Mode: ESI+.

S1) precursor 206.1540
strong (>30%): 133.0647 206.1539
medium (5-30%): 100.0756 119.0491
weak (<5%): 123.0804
C13H20NO+; most likely C13H19NO as [M+H]+. No structure assigned. (p = 0.99). Eluted at 9.0 min.
Annotated peaks: m/z 100.0756 C5H10NO+ (C8H10 lost); m/z 119.0491 C8H7O+ (C5H13N lost); m/z 133.0647 C9H9O+ (C4H11N lost); m/z 206.1539 C13H20NO+ (precursor)

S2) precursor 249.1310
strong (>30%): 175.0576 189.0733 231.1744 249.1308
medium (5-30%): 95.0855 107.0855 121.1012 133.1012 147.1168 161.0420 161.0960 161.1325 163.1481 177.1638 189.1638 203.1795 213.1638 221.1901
Composition C15H21OS+; not identified further. (p = 0.91). Eluted at 9.2 min.
Annotated peaks: m/z 95.0855 C7H11+ (C8H10OS lost); m/z 107.0855 C8H11+ (C7H10OS lost); m/z 121.1012 C9H13+ (C6H8OS lost); m/z 133.1012 C10H13+ (C5H8OS lost); m/z 147.1168 C11H15+ (C4H6OS lost); m/z 161.0420 C10H9S+ (C5H12O lost); m/z 161.0960 C11H13O+ (C4H8S lost); m/z 161.1325 C12H17+ (C3H4OS lost); m/z 163.1481 C12H19+ (C3H2OS lost); m/z 175.0576 C11H11S+ (C4H10O lost); m/z 177.1638 C13H21+ (C2OS lost); m/z 189.0733 C12H13S+ (C3H8O lost); m/z 189.1638 C14H21+ (COS lost); m/z 249.1308 C15H21OS+ (precursor)

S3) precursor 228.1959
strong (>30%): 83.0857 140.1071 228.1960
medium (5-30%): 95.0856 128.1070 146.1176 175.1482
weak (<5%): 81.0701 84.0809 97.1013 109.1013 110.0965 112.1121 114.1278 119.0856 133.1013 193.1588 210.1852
Composition C13H26NO2+; not identified further. (p = 1.00). Eluted at 9.1 min.
Annotated peaks: m/z 81.0701 C6H9+ (C7H17NO2 lost); m/z 83.0857 C6H11+ (C7H15NO2 lost); m/z 84.0809 C5H10N+ (C8H16O2 lost); m/z 95.0856 C7H11+ (C6H15NO2 lost); m/z 97.1013 C7H13+ (C6H13NO2 lost); m/z 109.1013 C8H13+ (C5H13NO2 lost); m/z 112.1121 C7H14N+ (C6H12O2 lost); m/z 114.1278 C7H16N+ (C6H10O2 lost); m/z 128.1070 C7H14NO+ (C6H12O lost); m/z 133.1013 C10H13+ (C3H13NO2 lost); m/z 140.1071 C8H14NO+ (C5H12O lost); m/z 146.1176 C7H16NO2+ (C6H10 lost); m/z 175.1482 C13H19+ (2 H2O + NH3 lost); m/z 193.1588 C13H21O+ (H2O + NH3 lost); m/z 210.1852 C13H24NO+ (H2O lost); m/z 228.1960 C13H26NO2+ (precursor)

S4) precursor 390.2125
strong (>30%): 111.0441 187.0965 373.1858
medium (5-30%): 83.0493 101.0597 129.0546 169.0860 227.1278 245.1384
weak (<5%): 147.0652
Composition C18H32NO8+; not identified further. Likely class: Carboxylic acids and derivatives. (p = 1.00). Eluted at 9.1 min.
Annotated peaks: m/z 83.0493 C5H7O+; m/z 101.0597 C5H9O2+; m/z 111.0441 C6H7O2+; m/z 129.0546 C6H9O3+; m/z 147.0652 C6H11O4+; m/z 169.0860 C9H13O3+; m/z 187.0965 C9H15O4+; m/z 227.1278 C12H19O4+ (C6H13NO4 lost); m/z 245.1384 C12H21O5+ (C6H11NO3 lost); m/z 373.1858 C18H29O8+ (NH3 lost)

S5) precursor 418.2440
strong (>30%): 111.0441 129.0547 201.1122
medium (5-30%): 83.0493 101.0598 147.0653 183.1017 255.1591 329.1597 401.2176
Tentative: (AA-BD)2 cylic (C20H32O8, [M+NH4]+), O=C1CCCCC(=O)OCCCCOC(=O)CCCCC(=O)OCCCCO1, or a close isomer. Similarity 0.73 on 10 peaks. Eluted at 9.2 min.
Annotated peaks: m/z 83.0493 C5H7O+; m/z 101.0598 C5H9O2+; m/z 111.0441 C6H7O2+; m/z 129.0547 C6H9O3+; m/z 147.0653 C6H11O4+; m/z 183.1017 C10H15O3+; m/z 201.1122 C10H17O4+; m/z 255.1591 C14H23O4+ (C6H13NO4 lost); m/z 401.2176 C20H33O8+ (NH3 lost)

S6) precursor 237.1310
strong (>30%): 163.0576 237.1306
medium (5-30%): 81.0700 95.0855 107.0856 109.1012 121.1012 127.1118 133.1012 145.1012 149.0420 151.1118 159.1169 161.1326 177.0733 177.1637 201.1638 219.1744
Composition C14H21OS+; not identified further. (p = 0.98). Eluted at 9.3 min.
Annotated peaks: m/z 81.0700 C6H9+ (C8H12OS lost); m/z 95.0855 C7H11+ (C7H10OS lost); m/z 107.0856 C8H11+ (C6H10OS lost); m/z 109.1012 C8H13+ (C6H8OS lost); m/z 121.1012 C9H13+ (C5H8OS lost); m/z 127.1118 C8H15O+ (C6H6S lost); m/z 133.1012 C10H13+ (C4H8OS lost); m/z 145.1012 C11H13+ (C3H8OS lost); m/z 149.0420 C9H9S+ (C5H12O lost); m/z 151.1118 C10H15O+ (C4H6S lost); m/z 159.1169 C12H15+ (C2H6OS lost); m/z 161.1326 C12H17+ (C2H4OS lost); m/z 163.0576 C10H11S+ (C4H10O lost); m/z 177.0733 C11H13S+ (C3H8O lost); m/z 177.1637 C13H21+ (COS lost); m/z 237.1306 C14H21OS+ (precursor)

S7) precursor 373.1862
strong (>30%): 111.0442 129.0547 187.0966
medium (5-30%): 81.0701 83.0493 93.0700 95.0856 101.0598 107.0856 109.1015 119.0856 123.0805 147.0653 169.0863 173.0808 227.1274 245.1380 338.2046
Composition C18H29O8+; not identified further. (p = 0.96). Eluted at 9.3 min.
Annotated peaks: m/z 81.0701 C6H9+; m/z 83.0493 C5H7O+; m/z 93.0700 C7H9+; m/z 95.0856 C7H11+; m/z 101.0598 C5H9O2+; m/z 107.0856 C8H11+; m/z 109.1015 C8H13+; m/z 111.0442 C6H7O2+; m/z 119.0856 C9H11+; m/z 123.0805 C8H11O+; m/z 129.0547 C6H9O3+; m/z 147.0653 C6H11O4+; m/z 169.0863 C9H13O3+; m/z 173.0808 C8H13O4+; m/z 187.0966 C9H15O4+ (C9H14O4 lost); m/z 227.1274 C12H19O4+ (C6H10O4 lost); m/z 245.1380 C12H21O5+ (C6H8O3 lost)

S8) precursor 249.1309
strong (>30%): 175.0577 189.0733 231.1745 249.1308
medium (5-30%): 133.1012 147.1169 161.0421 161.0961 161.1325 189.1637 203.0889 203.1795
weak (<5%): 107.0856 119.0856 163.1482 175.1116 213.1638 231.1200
Composition C15H21OS+; not identified further. (p = 0.91). Eluted at 9.3 min.
Annotated peaks: m/z 107.0856 C8H11+ (C7H10OS lost); m/z 119.0856 C9H11+ (C6H10OS lost); m/z 133.1012 C10H13+ (C5H8OS lost); m/z 147.1169 C11H15+ (C4H6OS lost); m/z 161.0421 C10H9S+ (C5H12O lost); m/z 161.0961 C11H13O+ (C4H8S lost); m/z 161.1325 C12H17+ (C3H4OS lost); m/z 163.1482 C12H19+ (C3H2OS lost); m/z 175.0577 C11H11S+ (C4H10O lost); m/z 175.1116 C12H15O+ (C3H6S lost); m/z 189.0733 C12H13S+ (C3H8O lost); m/z 189.1637 C14H21+ (COS lost); m/z 203.0889 C13H15S+ (C2H6O lost); m/z 231.1200 C15H19S+ (H2O lost); m/z 249.1308 C15H21OS+ (precursor)

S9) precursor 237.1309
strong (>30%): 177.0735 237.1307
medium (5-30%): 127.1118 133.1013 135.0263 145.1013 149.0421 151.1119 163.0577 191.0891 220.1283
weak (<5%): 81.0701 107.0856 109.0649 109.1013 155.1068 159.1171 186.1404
Composition C14H21OS+; not identified further. (p = 0.98). Eluted at 9.1 min.
Annotated peaks: m/z 81.0701 C6H9+ (C8H12OS lost); m/z 107.0856 C8H11+ (C6H10OS lost); m/z 109.0649 C7H9O+ (C7H12S lost); m/z 109.1013 C8H13+ (C6H8OS lost); m/z 127.1118 C8H15O+ (C6H6S lost); m/z 133.1013 C10H13+ (C4H8OS lost); m/z 135.0263 C8H7S+ (C6H14O lost); m/z 145.1013 C11H13+ (C3H8OS lost); m/z 149.0421 C9H9S+ (C5H12O lost); m/z 151.1119 C10H15O+ (C4H6S lost); m/z 159.1171 C12H15+ (C2H6OS lost); m/z 163.0577 C10H11S+ (C4H10O lost); m/z 177.0735 C11H13S+ (C3H8O lost); m/z 186.1404 C14H18+•; m/z 191.0891 C12H15S+ (C2H6O lost); m/z 220.1283 C14H20S+•; m/z 237.1307 C14H21OS+ (precursor)

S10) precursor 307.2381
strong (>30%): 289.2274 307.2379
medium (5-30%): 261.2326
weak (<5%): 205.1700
Composition C18H31N2O2+; not identified further. (p = 0.99). Eluted at 9.0 min.
Annotated peaks: m/z 261.2326 C17H29N2+ (CH2O2 lost); m/z 289.2274 C18H29N2O+ (H2O lost); m/z 307.2379 C18H31N2O2+ (precursor)

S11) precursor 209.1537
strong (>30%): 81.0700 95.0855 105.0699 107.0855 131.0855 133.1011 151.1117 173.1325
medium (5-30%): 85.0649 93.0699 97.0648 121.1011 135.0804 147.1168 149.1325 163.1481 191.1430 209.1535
Composition C13H21O2+; not identified further. (p = 1.00). Eluted at 9.0 min.
Annotated peaks: m/z 81.0700 C6H9+ (C7H12O2 lost); m/z 85.0649 C5H9O+ (C8H12O lost); m/z 93.0699 C7H9+ (C6H12O2 lost); m/z 95.0855 C7H11+ (C6H10O2 lost); m/z 97.0648 C6H9O+ (C7H12O lost); m/z 105.0699 C8H9+ (C5H12O2 lost); m/z 107.0855 C8H11+ (C5H10O2 lost); m/z 121.1011 C9H13+ (C4H8O2 lost); m/z 131.0855 C10H11+ (C3H10O2 lost); m/z 133.1011 C10H13+ (C3H8O2 lost); m/z 135.0804 C9H11O+ (C4H10O lost); m/z 147.1168 C11H15+ (C2H6O2 lost); m/z 149.1325 C11H17+ (C2H4O2 lost); m/z 151.1117 C10H15O+ (C3H6O lost); m/z 163.1481 C12H19+ (CH2O2 lost); m/z 173.1325 C13H17+ (2 H2O lost); m/z 191.1430 C13H19O+ (H2O lost); m/z 209.1535 C13H21O2+ (precursor)

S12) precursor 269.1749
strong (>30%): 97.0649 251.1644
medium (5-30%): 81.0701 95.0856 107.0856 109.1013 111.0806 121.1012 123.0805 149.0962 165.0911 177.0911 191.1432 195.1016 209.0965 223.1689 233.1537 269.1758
Composition C15H25O4+; not identified further. (p = 1.00). Eluted at 9.0 min.
Annotated peaks: m/z 81.0701 C6H9+ (C9H16O4 lost); m/z 95.0856 C7H11+ (C8H14O4 lost); m/z 97.0649 C6H9O+ (C9H16O3 lost); m/z 107.0856 C8H11+ (C7H14O4 lost); m/z 109.1013 C8H13+ (C7H12O4 lost); m/z 111.0806 C7H11O+ (C8H14O3 lost); m/z 121.1012 C9H13+ (C6H12O4 lost); m/z 123.0805 C8H11O+ (C7H14O3 lost); m/z 149.0962 C10H13O+ (C5H12O3 lost); m/z 165.0911 C10H13O2+ (C5H12O2 lost); m/z 191.1432 C13H19O+ (C2H6O3 lost); m/z 195.1016 C11H15O3+ (C4H10O lost); m/z 223.1689 C14H23O2+ (CH2O2 lost); m/z 233.1537 C15H21O2+ (2 H2O lost); m/z 251.1644 C15H23O3+ (H2O lost); m/z 269.1758 C15H25O4+ (precursor)

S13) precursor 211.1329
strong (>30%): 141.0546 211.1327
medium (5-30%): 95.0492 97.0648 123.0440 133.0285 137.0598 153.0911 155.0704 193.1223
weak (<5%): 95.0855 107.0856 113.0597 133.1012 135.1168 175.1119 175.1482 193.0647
Composition C12H19O3+; not identified further. (p = 1.00). Eluted at 9.0 min.
Annotated peaks: m/z 95.0492 C6H7O+ (C6H12O2 lost); m/z 95.0855 C7H11+ (C5H8O3 lost); m/z 97.0648 C6H9O+ (C6H10O2 lost); m/z 107.0856 C8H11+ (C4H8O3 lost); m/z 123.0440 C7H7O2+ (C5H12O lost); m/z 135.1168 C10H15+ (C2H4O3 lost); m/z 137.0598 C8H9O2+ (C4H10O lost); m/z 141.0546 C7H9O3+ (C5H10 lost); m/z 153.0911 C9H13O2+ (C3H6O lost); m/z 155.0704 C8H11O3+ (C4H8 lost); m/z 175.1119 C12H15O+ (2 H2O lost); m/z 193.1223 C12H17O2+ (H2O lost); m/z 211.1327 C12H19O3+ (precursor)

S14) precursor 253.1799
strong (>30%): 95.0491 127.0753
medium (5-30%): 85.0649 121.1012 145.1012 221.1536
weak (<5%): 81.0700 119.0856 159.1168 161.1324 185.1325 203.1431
C15H25O3+; most likely C15H24O3 as [M+H]+. No structure assigned. (p = 0.90). Eluted at 9.0 min.
Annotated peaks: m/z 85.0649 C5H9O+ (C10H16O2 lost); m/z 95.0491 C6H7O+ (C9H18O2 lost); m/z 119.0856 C9H11+ (C6H14O3 lost); m/z 121.1012 C9H13+ (C6H12O3 lost); m/z 127.0753 C7H11O2+ (C8H14O lost); m/z 185.1325 C14H17+ (CH8O3 lost); m/z 203.1431 C14H19O+ (CH6O2 lost); m/z 221.1536 C14H21O2+ (CH4O lost)

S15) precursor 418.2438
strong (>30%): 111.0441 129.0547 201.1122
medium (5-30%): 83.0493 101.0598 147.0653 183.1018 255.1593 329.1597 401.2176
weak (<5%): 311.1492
[M+NH4]+ of C20H32O8. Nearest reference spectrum (AA-BD)2 cylic, O=C1CCCCC(=O)OCCCCOC(=O)CCCCC(=O)OCCCCO1; the fit is partial, so an isomer is as likely. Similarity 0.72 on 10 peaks. Eluted at 9.3 min.
Annotated peaks: m/z 83.0493 C5H7O+; m/z 101.0598 C5H9O2+; m/z 111.0441 C6H7O2+; m/z 129.0547 C6H9O3+; m/z 147.0653 C6H11O4+; m/z 183.1018 C10H15O3+; m/z 201.1122 C10H17O4+; m/z 255.1593 C14H23O4+ (C6H13NO4 lost); m/z 401.2176 C20H33O8+ (NH3 lost)

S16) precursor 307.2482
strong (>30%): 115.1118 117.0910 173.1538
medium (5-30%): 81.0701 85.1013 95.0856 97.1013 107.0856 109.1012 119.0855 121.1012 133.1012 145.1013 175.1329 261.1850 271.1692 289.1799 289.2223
C16H35O5+; most likely C16H34O5 as [M+H]+. No structure assigned. (p = 0.97). Eluted at 9.2 min.
Annotated peaks: m/z 81.0701 C6H9+; m/z 85.1013 C6H13+; m/z 95.0856 C7H11+; m/z 97.1013 C7H13+; m/z 107.0856 C8H11+; m/z 109.1012 C8H13+ (C8H22O5 lost); m/z 115.1118 C7H15O+ (C9H20O4 lost); m/z 117.0910 C6H13O2+ (C10H22O3 lost); m/z 119.0855 C9H11+ (C7H24O5 lost); m/z 121.1012 C9H13+ (C7H22O5 lost); m/z 133.1012 C10H13+ (C6H22O5 lost); m/z 145.1013 C11H13+ (C5H22O5 lost); m/z 173.1538 C10H21O2+ (C6H14O3 lost); m/z 175.1329 C9H19O3+ (C7H16O2 lost)

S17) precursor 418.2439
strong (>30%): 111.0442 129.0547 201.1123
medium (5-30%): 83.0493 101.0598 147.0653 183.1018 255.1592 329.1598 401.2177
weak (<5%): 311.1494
[M+NH4]+ of C20H32O8. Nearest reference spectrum (AA-BD)2 cylic, O=C1CCCCC(=O)OCCCCOC(=O)CCCCC(=O)OCCCCO1; the fit is partial, so an isomer is as likely. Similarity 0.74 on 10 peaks. Eluted at 9.0 min.
Annotated peaks: m/z 83.0493 C5H7O+; m/z 101.0598 C5H9O2+; m/z 111.0442 C6H7O2+; m/z 129.0547 C6H9O3+; m/z 147.0653 C6H11O4+; m/z 183.1018 C10H15O3+; m/z 201.1123 C10H17O4+; m/z 255.1592 C14H23O4+ (C6H13NO4 lost); m/z 401.2177 C20H33O8+ (NH3 lost)

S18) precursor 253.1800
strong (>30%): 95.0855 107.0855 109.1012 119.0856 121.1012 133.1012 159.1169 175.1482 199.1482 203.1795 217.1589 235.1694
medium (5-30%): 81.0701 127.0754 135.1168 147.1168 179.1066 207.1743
Composition C15H25O3+; not identified further. (p = 1.00). Eluted at 9.3 min.
Annotated peaks: m/z 81.0701 C6H9+ (C9H16O3 lost); m/z 95.0855 C7H11+ (C8H14O3 lost); m/z 107.0855 C8H11+ (C7H14O3 lost); m/z 109.1012 C8H13+ (C7H12O3 lost); m/z 119.0856 C9H11+ (C6H14O3 lost); m/z 121.1012 C9H13+ (C6H12O3 lost); m/z 127.0754 C7H11O2+ (C8H14O lost); m/z 133.1012 C10H13+ (C5H12O3 lost); m/z 135.1168 C10H15+ (C5H10O3 lost); m/z 147.1168 C11H15+ (C4H10O3 lost); m/z 159.1169 C12H15+ (C3H10O3 lost); m/z 175.1482 C13H19+ (C2H6O3 lost); m/z 179.1066 C11H15O2+ (C4H10O lost); m/z 199.1482 C15H19+ (3 H2O lost); m/z 207.1743 C14H23O+ (CH2O2 lost); m/z 217.1589 C15H21O+ (2 H2O lost); m/z 235.1694 C15H23O2+ (H2O lost)

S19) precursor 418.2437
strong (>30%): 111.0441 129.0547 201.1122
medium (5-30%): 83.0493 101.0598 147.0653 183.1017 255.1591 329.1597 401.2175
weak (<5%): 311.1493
Tentative: (AA-BD)2 cylic (C20H32O8, [M+NH4]+), O=C1CCCCC(=O)OCCCCOC(=O)CCCCC(=O)OCCCCO1, or a close isomer. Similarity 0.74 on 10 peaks. Eluted at 9.1 min.
Annotated peaks: m/z 83.0493 C5H7O+; m/z 101.0598 C5H9O2+; m/z 111.0441 C6H7O2+; m/z 129.0547 C6H9O3+; m/z 147.0653 C6H11O4+; m/z 183.1017 C10H15O3+; m/z 201.1122 C10H17O4+; m/z 255.1591 C14H23O4+ (C6H13NO4 lost); m/z 401.2175 C20H33O8+ (NH3 lost)

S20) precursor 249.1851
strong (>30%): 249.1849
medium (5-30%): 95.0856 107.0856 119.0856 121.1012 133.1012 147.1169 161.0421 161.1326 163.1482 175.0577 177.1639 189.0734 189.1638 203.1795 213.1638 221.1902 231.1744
Composition C16H25O2+; not identified further. (p = 1.00). Eluted at 9.2 min.
Annotated peaks: m/z 95.0856 C7H11+ (C9H14O2 lost); m/z 107.0856 C8H11+ (C8H14O2 lost); m/z 119.0856 C9H11+ (C7H14O2 lost); m/z 121.1012 C9H13+ (C7H12O2 lost); m/z 133.1012 C10H13+ (C6H12O2 lost); m/z 147.1169 C11H15+ (C5H10O2 lost); m/z 161.1326 C12H17+ (C4H8O2 lost); m/z 163.1482 C12H19+ (C4H6O2 lost); m/z 177.1639 C13H21+ (C3H4O2 lost); m/z 189.1638 C14H21+ (C2H4O2 lost); m/z 203.1795 C15H23+ (CH2O2 lost); m/z 213.1638 C16H21+ (2 H2O lost); m/z 221.1902 C15H25O+ (CO lost); m/z 231.1744 C16H23O+ (H2O lost); m/z 249.1849 C16H25O2+ (precursor)

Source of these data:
Source given for the study: environmental samples
MS platform: Q Exactive
Study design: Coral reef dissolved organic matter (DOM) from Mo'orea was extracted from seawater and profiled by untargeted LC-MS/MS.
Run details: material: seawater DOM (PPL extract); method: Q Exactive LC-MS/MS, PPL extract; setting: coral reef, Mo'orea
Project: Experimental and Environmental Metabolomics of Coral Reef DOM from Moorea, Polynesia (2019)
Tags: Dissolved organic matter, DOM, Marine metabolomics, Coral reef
